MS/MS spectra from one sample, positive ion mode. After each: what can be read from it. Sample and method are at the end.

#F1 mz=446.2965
89.0598 (999, C4H9O2+), 133.0860 (590, C6H13O3+), 177.1123 (152, C8H17O4+), 59.0497 (64, C3H7O+), 371.2281 (62, C16H35O9+ (C3H9NO lost)), 87.0442 (56, C4H7O2+), 429.2700 (54, C19H41O10+ (NH3 lost)), 147.1018 (44, C7H15O3+), 327.2014 (42, C14H31O8+ (C5H13NO2 lost)), 283.1748 (41, C12H27O7+ (C7H17NO3 lost))
What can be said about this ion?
C19H44NO10+; most likely C19H40O10 as [M+NH4]+. No structure assigned. RT 2.3 min.
Ranked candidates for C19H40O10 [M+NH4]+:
  0.27 CC(O)COCCOCCOCCOCCOCCOCCOCCOCCO
  0.09 CC(CO)OCCOCCOCCOCCOCCOCCOCCOCCO (in silico)
  0.07 nonaethylene glycol monomethyl ether, COCCOCCOCCOCCOCCOCCOCCOCCOCCO
  0.04 OCCCOCCOCCOCCOCCOCCOCCOCCOCCO (in silico)
  0.53 other

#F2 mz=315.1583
279.1378 (999, C19H19O2+ (2 H2O lost)), 211.0756 (818, C14H11O2+ (C5H12O2 lost)), 225.0913 (330, C15H13O2+ (C4H10O2 lost)), 237.0912 (282, C16H13O2+ (C3H10O2 lost)), 131.0492 (123, C9H7O+ (C10H16O3 lost)), 241.0861 (105, C15H13O3+ (C4H10O lost)), 199.0755 (101, C13H11O2+ (C6H12O2 lost)), 107.0492 (92, C7H7O+), 280.1412 (77), 161.0963 (59, C11H13O+ (C8H10O3 lost))
Best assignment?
Ion formula C19H23O4+; adduct and structure open. RT 2.3 min.

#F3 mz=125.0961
125.0962 (999), 55.0548 (885, C4H7+ (C4H6O lost)), 84.9599 (754), 81.0701 (441, C6H9+ (C2H4O lost)), 97.1013 (383, C7H13+ (CO lost)), 107.0857 (374, C8H11+ (H2O lost)), 79.0545 (330, C6H7+ (C2H6O lost)), 69.0339 (272, C4H5O+ (C4H8 lost)), 69.0703 (270, C5H9+ (C3H4O lost)), 83.0494 (210, C5H7O+ (C3H6 lost))
Annotation?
Ion formula C8H13O+; adduct and structure open. Possibly formed in the source. RT 2.3 min.

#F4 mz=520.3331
89.0598 (999, C4H9O2+ from *CCOCCO), 133.0861 (635, C6H13O3+ from *CCOCCOCCO), 177.1123 (167, C8H17O4+ from *CCOCCOCCOCCO), 87.0442 (83, C4H7O2+), 503.3069 (47, C22H47O12+ (NH3 lost))
Which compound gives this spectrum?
C22H46O12, seen as [M+NH4]+. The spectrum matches undecaethylene glycol, OCCOCCOCCOCCOCCOCCOCCOCCOCCOCCOCCO (MSI level 2). RT 2.3 min.

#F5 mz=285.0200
156.0116 (999, C6H6NO2S+ (C4H4ClN3 lost)), 108.0445 (329, C6H6NO+ (C4H4ClN3OS lost)), 92.0496 (142, C6H6N+ (C4H4ClN3O2S lost)), 285.0207 (129, C10H10ClN4O2S+ (precursor)), 267.1708 (62), 70.0656 (43)
Which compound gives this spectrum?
C10H9ClN4O2S, seen as [M+H]+. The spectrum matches Sulfachloropyridazine, Nc1ccc(S(=O)(=O)Nc2ccc(Cl)nn2)cc1 (MSI level 2). Could also be Sulfaclozine (Nc1ccc(S(=O)(=O)Nc2cncc(Cl)n2)cc1). RT 2.5 min.

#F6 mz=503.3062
89.0599 (999, C4H9O2+ from *CCOCCO), 133.0861 (499, C6H13O3+ from *CCOCCOCCO), 177.1123 (104, C8H17O4+ from *CCOCCOCCOCCO), 87.0442 (92, C4H7O2+)
Which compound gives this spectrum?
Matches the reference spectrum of undecaethylene glycol. Formula C22H46O12, ion [M+H]+, structure C(COCCOCCOCCOCCOCCOCCO)OCCOCCOCCOCCO. RT 2.3 min.

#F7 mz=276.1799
99.0442 (999, C5H7O2+ (C8H19NO3 lost)), 125.0962 (795), 107.0856 (321, C8H11+ (C5H15NO5 lost)), 143.1069 (278, C8H15O2+ (C5H11NO3 lost)), 241.1437 (242, C13H21O4+ (H2O + NH3 lost)), 109.1013 (170, C8H13+ (C5H13NO5 lost)), 173.1175 (128, C9H17O3+ (C4H9NO2 lost)), 71.0495 (125, C4H7O+), 97.0650 (115, C6H9O+ (C7H17NO4 lost)), 59.0497 (114, C3H7O+)
Best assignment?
C13H26NO5+; most likely C13H22O5 as [M+NH4]+. No structure assigned. RT 2.4 min.

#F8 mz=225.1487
99.0441 (999, C5H7O2+ (C8H14O lost)), 207.1381 (450, C13H19O2+ (H2O lost)), 149.0963 (285, C10H13O+ (C3H8O2 lost)), 71.0495 (223, C4H7O+ (C9H14O2 lost)), 189.1275 (207, C13H17O+ (2 H2O lost)), 107.0856 (205, C8H11+ (C5H10O3 lost)), 123.0805 (204), 179.1068 (141, C11H15O2+ (C2H6O lost)), 95.0492 (135, C6H7O+ (C7H14O2 lost)), 147.1170 (133, C11H15+ (C2H6O3 lost))
Which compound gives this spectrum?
Ion formula C13H21O3+; adduct and structure open. RT 2.3 min.

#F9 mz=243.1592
59.0497 (999, C3H7O+ (C10H16O3 lost)), 125.0962 (183), 207.1019 (174), 107.0856 (169, C8H11+ (C5H12O4 lost)), 71.0495 (154, C4H7O+ (C9H16O3 lost)), 143.1068 (128, C8H15O2+ (C5H8O2 lost)), 179.1068 (88, C11H15O2+ (C2H8O2 lost)), 85.0650 (85, C5H9O+ (C8H14O3 lost)), 99.0442 (75, C5H7O2+ (C8H16O2 lost)), 97.1013 (69, C7H13+ (C6H10O4 lost))
Which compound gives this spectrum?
Ion formula C13H23O4+; adduct and structure open. RT 2.4 min.

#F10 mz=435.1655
167.0706 (999, C9H11O3+), 181.0498 (791, C9H9O4+), 233.0811 (510, C13H13O4+), 417.1552 (228, C22H25O8+ (H2O lost)), 107.0493 (159, C7H7O+), 221.0813 (86, C12H13O4+), 187.0756 (85, C12H11O2+), 263.0918 (78, C14H15O5+ (C8H12O4 lost)), 201.0548 (73, C12H9O3+), 235.0967 (71, C13H15O4+)
What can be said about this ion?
C22H27O9+; most likely C22H26O9 as [M+H]+. No structure assigned. RT 2.4 min.
Ranked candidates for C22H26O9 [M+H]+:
  0.45 Ciwujiatone, COc1cc(C(=O)C2COC(c3cc(OC)c(O)c(OC)c3)C2CO)cc(OC)c1O
  0.03 COc1cc(C2OCC3C2COC3(O)c2cc(OC)c(O)c(OC)c2)cc(OC)c1O (in silico)
  0.52 other

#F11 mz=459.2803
89.0598 (999, C4H9O2+ from *CCOCCO), 133.0860 (543, C6H13O3+ from *CCOCCOCCO), 177.1123 (108, C8H17O4+ from *CCOCCOCCOCCO), 87.0442 (71, C4H7O2+)
What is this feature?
Best structure, with high confidence: decaethylene glycol, OCCOCCOCCOCCOCCOCCOCCOCCOCCOCCO (C20H42O11, [M+H]+). Likely class: Organooxygen compounds. RT 2.2 min.
Ranked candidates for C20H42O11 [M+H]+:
  0.92 decaethylene glycol, OCCOCCOCCOCCOCCOCCOCCOCCOCCOCCO
  0.08 other

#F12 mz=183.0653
123.0441 (999, C7H7O2+ (C2H4O2 lost)), 95.0492 (708, C6H7O+ (C3H4O3 lost)), 155.0704 (315, C8H11O3+ (CO lost)), 140.0469 (247, C7H8O3+•), 183.0655 (85, C9H11O4+ (precursor)), 125.0598 (52, C7H9O2+ (C2H2O2 lost)), 123.0803 (52), 165.0912 (49), 113.9638 (48)
What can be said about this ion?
C9H11O4+; most likely C9H10O4 as [M+H]+. No structure assigned. RT 2.3 min.
Ranked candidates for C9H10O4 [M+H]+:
  0.29 Syringaldehyde, COc1cc(C=O)cc(OC)c1O
  0.03 5-hydroxy-2,4-dimethoxybenzaldehyde, COc1cc(OC)c(C=O)cc1O
  0.03 4-hydroxy-2,5-dimethoxybenzaldehyde, COc1cc(C=O)c(OC)cc1O
  0.65 other

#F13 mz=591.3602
89.0599 (999, C4H9O2+ from *CCOCCO), 133.0862 (523, C6H13O3+ from *CCOCCOCCO), 87.0443 (138, C4H7O2+), 177.1125 (103, C8H17O4+ from *CCOCCOCCOCCO)
Identity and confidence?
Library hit: HO-PEG13-OH; C26H54O14; [M+H]+; OCCOCCOCCOCCOCCOCCOCCOCCOCCOCCOCCOCCOCCO. RT 2.5 min.

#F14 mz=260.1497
143.1069 (999, C8H15O2+ (C4H7NO3 lost)), 207.1020 (493, C12H15O3+ (2 H2O + NH3 lost)), 183.1019 (442, C10H15O3+ (C2H7NO2 lost)), 125.0963 (323), 243.1230 (288, C12H19O5+ (NH3 lost)), 225.1127 (230, C12H17O4+ (H2O + NH3 lost)), 179.1069 (226, C11H15O2+ (CH7NO3 lost)), 107.0857 (120, C8H11+ (C4H11NO5 lost)), 165.0914 (117, C10H13O2+ (C2H9NO3 lost)), 123.0806 (107)
Which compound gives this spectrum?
Ion formula C12H22NO5+; adduct and structure open. RT 2.5 min.

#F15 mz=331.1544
151.0757 (999, C9H11O2+ (C10H12O3 lost)), 137.0600 (549, C8H9O2+ (C11H14O3 lost)), 209.1174 (381, C12H17O3+ (C7H6O2 lost)), 227.1072 (323, C15H15O2+ (C4H8O3 lost)), 189.0913 (320, C12H13O2+ (C7H10O3 lost)), 287.1278 (292, C17H19O4+ (C2H4O lost)), 255.1018 (289, C16H15O3+ (C3H8O2 lost)), 163.0757 (240, C10H11O2+ (C9H12O3 lost)), 285.1121 (159, C17H17O4+ (C2H6O lost)), 149.0600 (154, C9H9O2+ (C10H14O3 lost))
Annotation?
Ion formula C19H23O5+; adduct and structure open. RT 2.5 min.

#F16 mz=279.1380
279.1380 (999, C19H19O2+ (precursor)), 211.0756 (723, C14H11O2+ (C5H8 lost)), 237.0912 (627, C16H13O2+ (C3H6 lost)), 225.0914 (612, C15H13O2+ (C4H6 lost)), 107.0492 (116, C7H7O+ (C12H12O lost)), 199.0755 (107, C13H11O2+ (C6H8 lost)), 117.0700 (107, C9H9+ (C10H10O2 lost)), 135.0805 (93), 223.0759 (83, C15H11O2+ (C4H8 lost)), 131.0493 (80, C9H7O+ (C10H12O lost))
Which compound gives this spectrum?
Ion formula C19H19O2+; adduct and structure open. RT 2.3 min.

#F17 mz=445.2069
265.1434 (999, C15H21O4+ (C6H12O6 lost)), 193.0861 (237, C11H13O3+), 247.1329 (227, C15H19O3+ (C6H14O7 lost)), 111.0442 (165, C6H7O2+), 175.0755 (114, C11H11O2+), 199.1118 (87, C14H15O+), 217.1226 (83, C14H17O2+), 187.1119 (78, C13H15O+), 159.1170 (76, C12H15+), 159.0807 (67, C11H11O+)
Identity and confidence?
[M+H]+ of C21H32O10; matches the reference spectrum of CC(C=CC1(O)C2(C)COC1(C)CC(OC1OC(CO)C(O)C(O)C1O)C2)=CC(=O)O. Stereochemistry is not determined. RT 2.1 min.

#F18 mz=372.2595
89.0599 (999, C4H9O2+), 133.0860 (581, C6H13O3+), 59.0497 (387, C3H7O+), 103.0755 (280, C5H11O2+), 147.1017 (178, C7H15O3+), 355.2332 (153, C16H35O8+ (NH3 lost)), 239.1490 (125, C10H23O6+ (C6H15NO2 lost)), 177.1123 (110, C8H17O4+ (C8H21NO4 lost)), 195.1227 (72, C8H19O5+ (C8H19NO3 lost)), 86.0966 (57)
What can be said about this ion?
C16H38NO8+; most likely C16H34O8 as [M+NH4]+. No structure assigned. RT 2.3 min.
Ranked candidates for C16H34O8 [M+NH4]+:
  0.08 COCCOCCOCCOCCOCCOCCOCCOC
  0.06 CC(O)COC(C)COCCOCCOCCOCCOCCO (in silico)
  0.04 OCCCOCCOCCOCCOCCOCCOCCCO
  0.82 other

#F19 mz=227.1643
123.0805 (999), 151.1119 (488, C10H15O+ (C3H8O2 lost)), 209.1538 (462, C13H21O2+ (H2O lost)), 109.1013 (401, C8H13+ (C5H10O3 lost)), 133.1012 (343, C10H13+ (C3H10O3 lost)), 71.0495 (302, C4H7O+ (C9H16O2 lost)), 127.1118 (281, C8H15O+ (C5H8O2 lost)), 191.1431 (233, C13H19O+ (2 H2O lost)), 173.1326 (202, C13H17+ (3 H2O lost)), 99.0441 (184, C5H7O2+ (C8H16O lost))
What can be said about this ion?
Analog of 7-methylidene-10-oxo-4-propan-2-ylundec-5-enoic acid (C=C(C=CC(CCC(=O)O)C(C)C)CCC(C)=O); mass difference -26.0157, -C2H2. Ion C13H23O3+, neutral C13H22O3. The link is tentative. RT 2.2 min.

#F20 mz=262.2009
209.1538 (999, C13H21O2+ (2 H2O + NH3 lost)), 123.0806 (454), 151.1120 (307, C10H15O+ (C3H13NO3 lost)), 127.1119 (293, C8H15O+ (C5H13NO3 lost)), 227.1645 (217, C13H23O3+ (H2O + NH3 lost)), 191.1431 (213, C13H19O+ (H9NO3 lost)), 109.1013 (210, C8H13+ (C5H15NO4 lost)), 133.1013 (196, C10H13+ (C3H15NO4 lost)), 71.0495 (186, C4H7O+ (C9H21NO3 lost)), 173.1328 (128, C13H17+ (H11NO4 lost))
What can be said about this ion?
C13H28NO4+; most likely C13H24O4 as [M+NH4]+. No structure assigned. RT 2.2 min.

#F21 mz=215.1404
154.1229 (999, C9H16NO+ (CH3NO2 lost)), 172.1334 (362, C9H18NO2+ (HNCO lost)), 95.0857 (205, C7H11+ (C3H8N2O3 lost)), 137.0963 (204, C9H13O+ (CH6N2O2 lost)), 109.1013 (202, C8H13+ (C2H6N2O3 lost)), 155.1069 (105, C9H15O2+ (CH4N2O lost)), 215.1413 (90, C10H19N2O3+ (precursor)), 56.0491 (90, C3H6N+ (C7H13NO3 lost)), 67.0537 (68, C5H7+ (C5H12N2O3 lost)), 69.0693 (61, C5H9+ (C5H10N2O3 lost))
What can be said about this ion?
C10H19N2O3+; most likely C10H18N2O3 as [M+H]+. No structure assigned. RT 2.2 min.
Ranked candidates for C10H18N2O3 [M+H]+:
  0.38 Dethiobiotin, CC1NC(=O)NC1CCCCCC(=O)O
  0.04 2-[1-[(carbamoylamino)methyl]cyclohexyl]acetic acid, NC(=O)NCC1(CC(=O)O)CCCCC1
  0.58 other

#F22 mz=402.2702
89.0599 (999, C4H9O2+), 133.0861 (636, C6H13O3+), 177.1124 (153, C8H17O4+), 385.2438 (105, C17H37O9+ (NH3 lost)), 327.2015 (94, C14H31O8+ (C3H9NO lost)), 59.0497 (74, C3H7O+), 283.1748 (59, C12H27O7+ (C5H13NO2 lost)), 147.1018 (55, C7H15O3+), 239.1492 (46, C10H23O6+ (C7H17NO3 lost)), 87.0442 (45, C4H7O2+)
Best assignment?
C17H40NO9+; most likely C17H36O9 as [M+NH4]+. No structure assigned. Likely class: Organooxygen compounds. RT 2.2 min.
Ranked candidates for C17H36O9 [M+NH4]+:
  0.23 COCCOCCOCCOCCOCCOCCOCCOCCO
  0.06 OCCOCCOCCOCCCOCCOCCOCCOCCO (in silico)
  0.03 OCCOCCOCCCOCCOCCOCCOCCOCCO (in silico)
  0.68 other

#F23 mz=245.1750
123.0805 (999), 209.1539 (989, C13H21O2+ (2 H2O lost)), 151.1119 (730, C10H15O+ (C3H10O3 lost)), 109.1013 (577, C8H13+ (C5H12O4 lost)), 127.1118 (444, C8H15O+ (C5H10O3 lost)), 133.1013 (427, C10H13+ (C3H12O4 lost)), 71.0495 (401, C4H7O+ (C9H18O3 lost)), 191.1432 (397, C13H19O+ (3 H2O lost)), 125.0962 (360), 99.0806 (322, C6H11O+ (C7H14O3 lost))
Which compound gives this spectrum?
C13H25O4+; most likely C13H24O4 as [M+H]+. No structure assigned. RT 2.3 min.

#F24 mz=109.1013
67.0547 (999, C5H7+ (C3H6 lost)), 109.1014 (900, C8H13+ (precursor)), 87.0042 (464), 81.0702 (309, C6H9+ (C2H4 lost)), 55.0548 (73, C4H7+ (C4H6 lost)), 79.0545 (65, C6H7+ (C2H6 lost)), 96.0095 (52)
Which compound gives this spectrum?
Ion formula C8H13+; adduct and structure open. RT 2.5 min.

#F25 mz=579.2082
167.0706 (999, C9H11O3+), 173.0600 (255, C11H9O2+), 181.0498 (218, C9H9O4+), 579.2082 (176, C28H35O13+ (precursor)), 387.1446 (158, C21H23O7+ (C7H12O6 lost)), 233.0811 (125, C13H13O4+), 417.1549 (97, C22H25O8+ (C6H10O5 lost)), 235.0968 (87, C13H15O4+), 205.0863 (58, C12H13O3+)
What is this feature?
Ion formula C28H35O13+; adduct and structure open. RT 2.3 min.

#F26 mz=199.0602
140.0469 (999, C7H8O3+•), 95.0493 (252, C6H7O+ (C3H4O4 lost)), 155.0704 (204, C8H11O3+ (CO2 lost)), 123.0442 (168, C7H7O2+ (C2H4O3 lost)), 181.0498 (53, C9H9O4+ (H2O lost))
Identity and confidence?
[M+H]+ of Syringic acid (C9H10O5); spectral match. COc1cc(C(=O)O)cc(OC)c1O. RT 2.5 min.

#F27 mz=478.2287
115.0391 (999, C5H7O3+), 107.0493 (755, C7H7O+), 133.0497 (749, C5H9O4+), 97.0285 (613, C5H5O2+), 87.0442 (463, C4H7O2+), 149.0963 (370, C10H13O+), 69.0339 (349, C4H5O+), 149.0600 (348, C9H9O2+), 85.0286 (330, C4H5O2+), 89.0599 (289)
Identity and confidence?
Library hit: CC(CCc1ccc(O)cc1)OC1OC(COC2OCC(O)(CO)C2O)C(O)C(O)C1O; C21H32O11; [M+NH4]+. Stereochemistry is not determined. RT 2.2 min.

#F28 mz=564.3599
89.0598 (999, C4H9O2+ from *CCOCCO), 133.0860 (577, C6H13O3+ from *CCOCCOCCO), 177.1123 (149, C8H17O4+ from *CCOCCOCCOCCO), 87.0442 (106, C4H7O2+)
What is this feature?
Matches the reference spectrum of dodecaethylene glycol. Formula C24H50O13, ion [M+NH4]+, structure OCCOCCOCCOCCOCCOCCOCCOCCOCCOCCOCCOCCO. RT 2.4 min.

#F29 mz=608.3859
89.0599 (999, C4H9O2+), 133.0861 (581, C6H13O3+), 177.1124 (136, C8H17O4+), 87.0443 (123, C4H7O2+)
What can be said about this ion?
Level 3: C26H54O14 | [M+NH4]+ | HO-PEG13-OH or isomer | C(COCCOCCOCCOCCOCCO)OCCOCCOCCOCCOCCOCCOCCO. RT 2.5 min.

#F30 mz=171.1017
143.1069 (999, C8H15O2+ (CO lost)), 125.0962 (689), 107.0857 (555, C8H11+ (CH2O2 + H2O lost)), 71.0495 (377, C4H7O+ (C5H8O2 lost)), 153.0912 (337, C9H13O2+ (H2O lost)), 97.1013 (170, C7H13+ (C2H2O3 lost)), 81.0702 (158, C6H9+ (C3H6O3 lost)), 171.1021 (155, C9H15O3+ (precursor)), 83.0858 (148, C6H11+ (C3H4O3 lost)), 111.0442 (144, C6H7O2+ (C3H8O lost))
Best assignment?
Ion formula C9H15O3+; adduct and structure open. RT 2.3 min.

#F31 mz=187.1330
97.0650 (999, C6H9O+ (C4H10O2 lost)), 141.0911 (905, C8H13O2+ (C2H6O lost)), 123.0806 (271), 95.0857 (249, C7H11+ (C3H8O3 lost)), 81.0702 (210, C6H9+ (C4H10O3 lost))
Identity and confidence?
C10H19O3+; most likely C10H18O3 as [M+H]+. No structure assigned. RT 2.3 min.
Ranked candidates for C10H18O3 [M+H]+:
  0.09 ethyl 3-(oxan-3-yl)propanoate, CCOC(=O)CCC1CCCOC1
  0.04 ethyl 2-(2-methyloxan-4-yl)acetate, CCOC(=O)CC1CCOC(C)C1
  0.87 other

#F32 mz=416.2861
89.0599 (999, C4H9O2+), 133.0860 (579, C6H13O3+), 59.0497 (320, C3H7O+), 103.0755 (237, C5H11O2+), 147.1017 (157, C7H15O3+), 177.1123 (133, C8H17O4+), 283.1749 (82, C12H27O7+ (C6H15NO2 lost)), 399.2595 (81, C18H39O9+ (NH3 lost)), 239.1490 (66, C10H23O6+ (C8H19NO3 lost)), 87.0442 (62, C4H7O2+)
Which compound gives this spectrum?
C18H42NO9+; most likely C18H38O9 as [M+NH4]+. No structure assigned. RT 2.4 min.
Ranked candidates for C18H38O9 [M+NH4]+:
  0.13 CC(O)COC(C)COCCOCCOCCOCCOCCOCCO (in silico)
  0.05 COCCOCCOCCOCCOCCOCCOCCOCCCO
  0.05 COCCOCCOCCOCCOCCOCCOCCOCCOC
  0.03 CC(CO)OCC(C)OCCOCCOCCOCCOCCOCCO (in silico)
  0.74 other

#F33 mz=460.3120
89.0599 (999, C4H9O2+), 133.0861 (584, C6H13O3+), 59.0497 (221, C3H7O+), 103.0755 (185, C5H11O2+), 147.1018 (130, C7H15O3+), 177.1124 (122, C8H17O4+), 87.0443 (71, C4H7O2+), 283.1749 (51, C12H27O7+ (C8H19NO3 lost)), 191.1279 (47, C9H19O4+), 443.2853 (45, C20H43O10+ (NH3 lost))
Identity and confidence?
C20H46NO10+; most likely C20H42O10 as [M+NH4]+. No structure assigned. RT 2.5 min.
Ranked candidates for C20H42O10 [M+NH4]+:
  0.09 CC(O)COC(C)COCCOCCOCCOCCOCCOCCOCCO (in silico)
  0.06 CC(CO)OCC(C)OCCOCCOCCOCCOCCOCCOCCO (in silico)
  0.85 other

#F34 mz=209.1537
123.0805 (999), 125.0962 (969), 151.1120 (745, C10H15O+ (C3H6O lost)), 99.0442 (698, C5H7O2+ (C8H14 lost)), 133.1013 (679, C10H13+ (C3H8O2 lost)), 71.0495 (559, C4H7O+ (C9H14O lost)), 99.0805 (540, C6H11O+ (C7H10O lost)), 93.0700 (460, C7H9+ (C6H12O2 lost)), 153.0912 (373, C9H13O2+ (C4H8 lost)), 107.0856 (361, C8H11+ (C5H10O2 lost))
Identity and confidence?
Ion formula C13H21O2+; adduct and structure open. RT 2.3 min.

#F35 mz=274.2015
173.1176 (999, C9H17O3+ (C5H11NO lost)), 109.1014 (803, C8H13+ (C6H15NO4 lost)), 256.1912 (393, C14H26NO3+ (H2O lost)), 155.1069 (348, C9H15O2+ (C5H13NO2 lost)), 67.0547 (329, C5H7+), 239.1279 (320), 141.0910 (276, C8H13O2+ (C6H15NO2 lost)), 119.0858 (259, C9H11+ (C5H17NO4 lost)), 153.0912 (244), 81.0702 (227, C6H9+ (C8H19NO4 lost))
Identity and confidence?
Ion formula C14H28NO4+; adduct and structure open. RT 2.4 min.

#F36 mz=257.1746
111.0806 (999, C7H11O+ (C7H14O3 lost)), 125.0963 (144), 99.0442 (140, C5H7O2+ (C9H18O2 lost)), 221.1538 (101, C14H21O2+ (2 H2O lost)), 141.0911 (86, C8H13O2+ (C6H12O2 lost)), 181.1225 (78, C11H17O2+ (C3H8O2 lost)), 123.0806 (77), 95.0492 (74, C6H7O+ (C8H18O3 lost)), 85.0650 (73, C5H9O+ (C9H16O3 lost)), 97.0649 (71, C6H9O+ (C8H16O3 lost))
Which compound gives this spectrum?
Ion formula C14H25O4+; adduct and structure open. RT 2.2 min.

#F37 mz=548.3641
89.0599 (999, C4H9O2+), 133.0861 (708, C6H13O3+), 177.1124 (212, C8H17O4+), 231.0545 (121), 87.0443 (89, C4H7O2+), 503.3068 (85, C22H47O12+ (C2H7N lost)), 548.3657 (51, C24H54NO12+ (precursor)), 249.0645 (48), 249.1118 (43, C14H17O4+), 221.1386 (40, C10H21O5+)
Which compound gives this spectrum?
C24H54NO12+; most likely C24H50O12 as [M+NH4]+. No structure assigned. RT 2.3 min.

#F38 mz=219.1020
219.1020 (999, C13H15O3+ (precursor)), 189.0912 (979, C12H13O2+ (CH2O lost)), 174.0678 (399, C11H10O2+•), 201.0912 (396, C13H13O2+ (H2O lost)), 159.0807 (284, C11H11O+ (C2H4O2 lost)), 131.0856 (245, C10H11+ (C3H4O3 lost)), 157.0651 (157, C11H9O+ (C2H6O2 lost)), 141.0700 (155, C11H9+ (C2H6O3 lost)), 129.0700 (127, C10H9+ (C3H6O3 lost)), 169.0649 (115, C12H9O+ (CH6O2 lost))
What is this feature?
Ion formula C13H15O3+; adduct and structure open. RT 2.3 min.

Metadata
Organism: Homo sapiens
Acquired on: Q Exactive
Preparation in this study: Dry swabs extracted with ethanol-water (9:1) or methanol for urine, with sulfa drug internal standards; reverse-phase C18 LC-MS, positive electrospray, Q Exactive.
Extract: ethanol-water (9:1)
Clinical group: healthy
Method: C18 positive ESI, Q Exactive
Material: vagina
Data set: Amerindians UrbanizationGradient
Tags: feces, urine, skin, urban
Accession: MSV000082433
